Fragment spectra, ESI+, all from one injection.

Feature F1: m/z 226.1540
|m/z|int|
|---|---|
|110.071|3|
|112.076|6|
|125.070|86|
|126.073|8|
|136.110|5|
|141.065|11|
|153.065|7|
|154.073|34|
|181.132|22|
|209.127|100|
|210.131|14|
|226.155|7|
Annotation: Likely formula C11H19N3O2 ([M+H]+, ion C11H20N3O2+). Estimated probability 0.90. Retention time: 1.2 min.
Assigned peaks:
- 112.076 C6H10NO+
- 125.070 C6H9N2O+
- 141.065 C6H9N2O2+
- 153.065 C7H9N2O2+
- 154.073 C7H10N2O2+•
- 181.132 C10H17N2O+
- 209.127 C11H17N2O2+
- 226.155 C11H20N3O2+ (precursor)
Structure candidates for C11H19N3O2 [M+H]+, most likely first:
- NCCCCC1NC(=O)C2CCCN2C1=O (0.39)
- none of these (0.61)

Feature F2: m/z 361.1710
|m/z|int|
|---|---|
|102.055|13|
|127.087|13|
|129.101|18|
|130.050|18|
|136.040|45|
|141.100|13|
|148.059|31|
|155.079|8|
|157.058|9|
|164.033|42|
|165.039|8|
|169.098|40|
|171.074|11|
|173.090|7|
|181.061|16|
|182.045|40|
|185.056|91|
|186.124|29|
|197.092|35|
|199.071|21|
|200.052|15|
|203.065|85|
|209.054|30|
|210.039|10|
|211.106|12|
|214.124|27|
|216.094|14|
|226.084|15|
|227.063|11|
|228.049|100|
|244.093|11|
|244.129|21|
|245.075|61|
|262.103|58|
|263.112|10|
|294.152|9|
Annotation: Likely formula C14H24N4O7 ([M+H]+, ion C14H25N4O7+). Estimated probability 0.98. Retention time: 1.2 min.
Assigned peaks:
- 102.055 C4H8NO2+
- 127.087 C6H11N2O+
- 130.050 C5H8NO3+
- 164.033 C6H4N4O2+•
- 165.039 C5H9O6+
- 181.061 C8H9N2O3+
- 182.045 C8H8NO4+
- 185.056 C7H9N2O4+
- 186.124 C8H16N3O2+
- 197.092 C9H13N2O3+
- 199.071 C8H11N2O4+
- 200.052 C3H10N3O7+
- 203.065 C7H11N2O5+
- 227.063 C4H11N4O7+
- 228.049 C9H10NO6+
- 244.093 C9H14N3O5+
- 244.129 C10H18N3O4+
- 262.103 C9H16N3O6+
- 263.112 C11H19O7+
Structure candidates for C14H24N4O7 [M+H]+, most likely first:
- Val-Asn-Glu, CC(C)C(N)C(=O)NC(CC(N)=O)C(=O)NC(CCC(=O)O)C(=O)O (0.47)
- none of these (0.53)

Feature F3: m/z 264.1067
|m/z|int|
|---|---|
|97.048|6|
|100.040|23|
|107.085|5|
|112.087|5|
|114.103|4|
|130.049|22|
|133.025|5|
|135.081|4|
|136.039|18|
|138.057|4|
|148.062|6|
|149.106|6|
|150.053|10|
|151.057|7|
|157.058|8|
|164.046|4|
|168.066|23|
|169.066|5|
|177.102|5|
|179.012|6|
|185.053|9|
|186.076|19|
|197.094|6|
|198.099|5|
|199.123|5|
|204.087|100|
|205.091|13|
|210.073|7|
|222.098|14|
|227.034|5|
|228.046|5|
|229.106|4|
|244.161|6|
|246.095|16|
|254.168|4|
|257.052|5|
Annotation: Likely formula C10H17NO7 ([M+H]+, ion C10H18NO7+). Estimated probability 0.78. Retention time: 1.4 min.
Assigned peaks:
- 100.040 C4H6NO2+
- 107.085 C8H11+
- 130.049 C5H8NO3+
- 136.039 C7H6NO2+
- 168.066 C8H10NO3+
- 186.076 C8H12NO4+
- 204.087 C8H14NO5+
- 222.098 C8H16NO6+

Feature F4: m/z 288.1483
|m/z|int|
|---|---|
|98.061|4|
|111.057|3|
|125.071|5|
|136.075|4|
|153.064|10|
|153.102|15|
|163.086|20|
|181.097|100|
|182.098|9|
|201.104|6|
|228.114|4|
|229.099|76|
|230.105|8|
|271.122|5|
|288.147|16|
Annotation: Likely formula C11H21N5O2S ([M+H]+, ion C11H22N5O2S+). Estimated probability 0.90. Retention time: 1.9 min.
Assigned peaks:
- 98.061 C5H8NO+
- 125.071 C6H9N2O+
- 153.064 C5H7N5O+•
- 153.102 C8H13N2O+
- 163.086 C9H11N2O+
- 181.097 C9H13N2O2+
- 229.099 C10H17N2O2S+
- 271.122 C11H19N4O2S+
- 288.147 C11H22N5O2S+ (precursor)
Structure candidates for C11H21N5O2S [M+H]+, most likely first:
- CSCCC1NC(=O)C(CCCNC(=N)N)NC1=O (in silico) (0.20)
- none of these (0.80)

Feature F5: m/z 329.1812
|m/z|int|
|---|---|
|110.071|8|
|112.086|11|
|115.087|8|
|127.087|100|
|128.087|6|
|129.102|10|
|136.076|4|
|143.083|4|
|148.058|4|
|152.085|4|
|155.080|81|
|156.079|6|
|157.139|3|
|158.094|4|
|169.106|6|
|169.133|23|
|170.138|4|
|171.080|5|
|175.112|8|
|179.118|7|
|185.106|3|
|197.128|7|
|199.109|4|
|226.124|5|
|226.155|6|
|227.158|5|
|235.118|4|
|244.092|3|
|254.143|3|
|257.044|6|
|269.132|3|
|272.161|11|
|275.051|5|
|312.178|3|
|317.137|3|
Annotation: Likely formula C14H24N4O5 ([M+H]+, ion C14H25N4O5+). Estimated probability 0.92. Retention time: 1.8 min.
Assigned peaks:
- 110.071 C5H8N3+
- 112.086 C5H10N3+
- 115.087 C5H11N2O+
- 127.087 C6H11N2O+
- 129.102 C6H13N2O+
- 136.076 C8H10NO+
- 155.080 C7H11N2O2+
- 169.133 C9H17N2O+
- 171.080 C12H11O+
- 175.112 C12H15O+
- 179.118 C10H15N2O+
- 197.128 C10H17N2O2+
- 226.155 C11H20N3O2+
- 272.161 C12H22N3O4+
Structure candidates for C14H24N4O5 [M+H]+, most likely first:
- CC(C)C(NC(=O)C1CCCN1C(=O)CN)C(=O)NCC(=O)O (in silico) (0.17)
- none of these (0.83)

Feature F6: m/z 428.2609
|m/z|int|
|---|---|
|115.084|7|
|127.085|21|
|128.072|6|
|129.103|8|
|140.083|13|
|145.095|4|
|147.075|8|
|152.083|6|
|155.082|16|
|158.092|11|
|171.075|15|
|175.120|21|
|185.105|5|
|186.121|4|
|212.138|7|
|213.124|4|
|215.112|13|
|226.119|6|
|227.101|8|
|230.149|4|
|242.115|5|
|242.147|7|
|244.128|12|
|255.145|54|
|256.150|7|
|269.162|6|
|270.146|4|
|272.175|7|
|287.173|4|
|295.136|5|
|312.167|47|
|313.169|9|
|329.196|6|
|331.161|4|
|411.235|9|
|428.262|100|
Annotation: Likely formula C18H33N7O5 ([M+H]+, ion C18H34N7O5+). Class: Polypeptides. Estimated probability 0.98. Retention time: 1.2 min.
Assigned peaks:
- 140.083 C6H10N3O+
- 147.075 C5H11N2O3+
- 155.082 C7H11N2O2+
- 158.092 C6H12N3O2+
- 212.138 C10H18N3O2+
- 230.149 C10H20N3O3+
- 242.147 C6H20N5O5+
- 244.128 C10H18N3O4+
- 255.145 C11H19N4O3+
- 272.175 C16H22N3O+
- 312.167 C13H22N5O4+
- 411.235 C18H31N6O5+
- 428.262 C18H34N7O5+ (precursor)

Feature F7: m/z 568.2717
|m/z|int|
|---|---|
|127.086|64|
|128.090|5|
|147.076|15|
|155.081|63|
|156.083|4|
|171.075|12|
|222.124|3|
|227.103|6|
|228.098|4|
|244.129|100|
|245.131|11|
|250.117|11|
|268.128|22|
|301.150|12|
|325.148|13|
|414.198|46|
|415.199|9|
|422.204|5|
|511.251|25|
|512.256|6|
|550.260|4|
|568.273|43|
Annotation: Likely formula C24H37N7O9 ([M+H]+, ion C24H38N7O9+). Estimated probability 0.91. Retention time: 1.6 min.
Assigned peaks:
- 127.086 C6H11N2O+
- 147.076 C5H11N2O3+
- 155.081 C7H11N2O2+
- 171.075 C5H9N5O2+•
- 414.198 C17H28N5O7+
- 422.204 C19H28N5O6+
- 511.251 C22H35N6O8+
- 568.273 C24H38N7O9+ (precursor)

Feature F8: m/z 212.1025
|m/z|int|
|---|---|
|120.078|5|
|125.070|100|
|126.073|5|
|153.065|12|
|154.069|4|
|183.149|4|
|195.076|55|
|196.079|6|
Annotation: Likely formula C9H13N3O3 ([M+H]+, ion C9H14N3O3+). Estimated probability 0.92. Retention time: 1.9 min.
Assigned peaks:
- 125.070 C6H9N2O+
- 153.065 C7H9N2O2+
- 195.076 C9H11N2O3+
Structure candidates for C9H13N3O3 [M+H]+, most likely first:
- NC(=O)CC1NC(=O)C2CCCN2C1=O (in silico) (0.06)
- 2-amino-3-(4,6-dimethyl-2-oxopyrimidin-1-yl)propanoic acid, Cc1cc(C)n(CC(N)C(=O)O)c(=O)n1 (0.04)
- none of these (0.90)

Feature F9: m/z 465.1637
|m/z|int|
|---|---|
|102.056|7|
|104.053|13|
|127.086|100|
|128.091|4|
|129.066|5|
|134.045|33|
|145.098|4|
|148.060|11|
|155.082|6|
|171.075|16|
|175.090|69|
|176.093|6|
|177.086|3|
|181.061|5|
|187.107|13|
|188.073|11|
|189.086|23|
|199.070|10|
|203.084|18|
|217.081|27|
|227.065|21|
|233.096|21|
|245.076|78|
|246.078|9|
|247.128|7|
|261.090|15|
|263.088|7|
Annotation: Likely formula C17H28N4O9S ([M+H]+, ion C17H29N4O9S+). Class: Polypeptides. Estimated probability 0.99. Retention time: 1.8 min.
Assigned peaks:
- 104.053 C4H10NS+
- 127.086 C6H11N2O+
- 129.066 C5H9N2O2+
- 134.045 C4H8NO4+
- 148.060 C5H10NO4+
- 175.090 C7H15N2OS+
- 181.061 C8H9N2O3+
- 187.107 C8H15N2O3+
- 188.073 C8H14NO2S+
- 189.086 C7H13N2O4+
- 199.070 C8H11N2O4+
- 203.084 C8H15N2O2S+
- 217.081 C8H13N2O5+
- 227.065 C9H11N2O5+
- 245.076 C9H13N2O6+
- 247.128 C10H19N2O5+
- 261.090 C10H17N2O4S+
- 263.088 C9H15N2O7+
Structure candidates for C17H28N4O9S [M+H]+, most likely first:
- CSCCC(NC(=O)C(C)N)C(=O)NC(CCC(=O)O)C(=O)NC(CC(=O)O)C(=O)O (in silico) (0.22)
- none of these (0.78)

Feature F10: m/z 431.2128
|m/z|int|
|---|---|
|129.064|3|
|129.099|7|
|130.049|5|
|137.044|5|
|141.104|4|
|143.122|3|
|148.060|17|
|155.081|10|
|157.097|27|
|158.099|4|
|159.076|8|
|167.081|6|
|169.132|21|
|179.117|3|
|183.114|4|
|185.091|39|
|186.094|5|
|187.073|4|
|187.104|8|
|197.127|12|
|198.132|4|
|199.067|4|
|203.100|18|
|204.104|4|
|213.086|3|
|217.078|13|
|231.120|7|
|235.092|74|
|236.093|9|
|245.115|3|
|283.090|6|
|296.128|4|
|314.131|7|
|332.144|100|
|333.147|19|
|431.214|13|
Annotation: Likely formula C18H30N4O8 ([M+H]+, ion C18H31N4O8+). Estimated probability 0.92. Retention time: 1.8 min.
Assigned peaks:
- 137.044 C4H9O5+
- 148.060 C5H10NO4+
- 155.081 C7H11N2O2+
- 157.097 C7H13N2O2+
- 159.076 C6H11N2O3+
- 167.081 C8H11N2O2+
- 185.091 C8H13N2O3+
- 197.127 C10H17N2O2+
- 235.092 C8H15N2O6+
- 332.144 C13H22N3O7+
- 431.214 C18H31N4O8+ (precursor)
Structure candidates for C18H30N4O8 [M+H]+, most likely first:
- CC(C)C(N)C(=O)N1CCCC1C(=O)NC(CO)C(=O)NC(CCC(=O)O)C(=O)O (in silico) (0.19)
- none of these (0.81)

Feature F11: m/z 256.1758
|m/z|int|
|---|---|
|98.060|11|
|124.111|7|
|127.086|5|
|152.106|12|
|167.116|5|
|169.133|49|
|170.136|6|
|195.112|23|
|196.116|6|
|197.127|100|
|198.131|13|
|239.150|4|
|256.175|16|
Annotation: Likely formula C11H21N5O2 ([M+H]+, ion C11H22N5O2+). Class: Carboxylic acids and derivatives. Estimated probability 0.98. Retention time: 1.7 min.
Assigned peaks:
- 98.060 C5H8NO+
- 124.111 C8H14N+
- 127.086 C6H11N2O+
- 152.106 C9H14NO+
- 169.133 C9H17N2O+
- 195.112 C10H15N2O2+
- 197.127 C10H17N2O2+
- 239.150 C11H19N4O2+
- 256.175 C11H22N5O2+ (precursor)
Structure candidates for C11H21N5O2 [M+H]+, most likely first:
- CC(C)C1NC(=O)C(CCCNC(=N)N)NC1=O (in silico) (0.17)
- none of these (0.83)

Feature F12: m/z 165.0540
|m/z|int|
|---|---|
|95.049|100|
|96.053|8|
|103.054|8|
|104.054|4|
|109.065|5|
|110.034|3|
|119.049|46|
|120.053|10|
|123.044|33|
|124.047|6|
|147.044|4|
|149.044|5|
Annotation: Ion formula C9H9O3+; adduct and structure open. Estimated probability 1.00. Retention time: 1.6 min.
Assigned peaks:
- 95.049 C6H7O+
- 103.054 C8H7+
- 109.065 C7H9O+
- 119.049 C8H7O+
- 123.044 C7H7O2+

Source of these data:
Organism or sample type: Cutibacterium acnes
Acquired on: maXis
Medium: BHI liquid medium
Setting: anaerobic culture
Treatment: monoculture
Method: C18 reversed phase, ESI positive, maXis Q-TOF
Material: culture supernatant XAD16 extract
Strain: KPA171202
Data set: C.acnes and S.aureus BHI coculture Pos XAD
